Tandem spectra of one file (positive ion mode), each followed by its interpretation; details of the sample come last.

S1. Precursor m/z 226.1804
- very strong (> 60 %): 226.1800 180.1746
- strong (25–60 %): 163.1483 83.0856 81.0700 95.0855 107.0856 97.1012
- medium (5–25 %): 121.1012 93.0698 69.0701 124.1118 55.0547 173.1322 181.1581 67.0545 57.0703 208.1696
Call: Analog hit: FA 13:1;O2 | [M+H-H2O]+ | delta -0.9840 | +HN -O. Ion formula C13H24NO2+. Likely change: O replaced by NH (such as acid to amide). Treat the relationship as a lead only. RT = 257 s.
Assigned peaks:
  55.0547 = C4H7+ (loss of C9H17NO2)
  57.0703 = C4H9+ (loss of C9H15NO2)
  67.0545 = C5H7+ (loss of C8H17NO2)
  69.0701 = C5H9+ (loss of C8H15NO2)
  81.0700 = C6H9+ (loss of C7H15NO2)
  83.0856 = C6H11+ (loss of C7H13NO2)
  93.0698 = C7H9+ (loss of C6H15NO2)
  95.0855 = C7H11+ (loss of C6H13NO2)
  97.1012 = C7H13+ (loss of C6H11NO2)
  107.0856 = C8H11+ (loss of C5H13NO2)
  121.1012 = C9H13+ (loss of C4H11NO2)
  124.1118 = C8H14N+ (loss of C5H10O2)
  163.1483 = C12H19+ (loss of CH5NO2)
  180.1746 = C12H22N+ (loss of CH2O2)
  181.1581 = C12H21O+ (loss of CH3NO)
  226.1800 = precursor

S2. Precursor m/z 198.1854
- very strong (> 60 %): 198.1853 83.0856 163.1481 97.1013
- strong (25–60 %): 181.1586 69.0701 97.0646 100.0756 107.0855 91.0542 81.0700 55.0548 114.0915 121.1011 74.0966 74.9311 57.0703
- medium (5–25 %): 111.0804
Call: The ion is C12H24NO+. Class: Fatty Acyls. RT = 257 s.
Chance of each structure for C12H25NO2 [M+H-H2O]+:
  3-hydroxydodecanamide, CCCCCCCCCC(O)CC(N)=O, p=0.07
  CCCCCCC(O)CCCCC(N)=O (in silico), p=0.03
  not listed, p=0.90
Assigned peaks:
  55.0548 = C4H7+ (loss of C8H17NO)
  57.0703 = C4H9+ (loss of C8H15NO)
  69.0701 = C5H9+ (loss of C7H15NO)
  74.0966 = C4H12N+ (loss of C8H12O)
  81.0700 = C6H9+ (loss of C6H15NO)
  83.0856 = C6H11+ (loss of C6H13NO)
  91.0542 = C7H7+ (loss of C5H17NO)
  97.0646 = C6H9O+ (loss of C6H15N)
  97.1013 = C7H13+ (loss of C5H11NO)
  100.0756 = C5H10NO+ (loss of C7H14)
  107.0855 = C8H11+ (loss of C4H13NO)
  111.0804 = C7H11O+ (loss of C5H13N)
  114.0915 = C6H12NO+ (loss of C6H12)
  121.1011 = C9H13+ (loss of C3H11NO)
  163.1481 = C12H19+ (loss of H2O + NH3)
  181.1586 = C12H21O+ (loss of NH3)
  198.1853 = precursor

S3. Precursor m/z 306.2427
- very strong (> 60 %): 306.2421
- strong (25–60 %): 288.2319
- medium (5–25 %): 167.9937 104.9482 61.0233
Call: The ion is C19H32NO2+. RT = 268 s.
Assigned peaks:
  288.2319 = C19H30NO+ (loss of H2O)
  306.2421 = precursor

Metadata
Mass spectrometer: Q Exactive
This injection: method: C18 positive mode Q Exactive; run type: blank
Study: ONR Primary - Human-Plasma
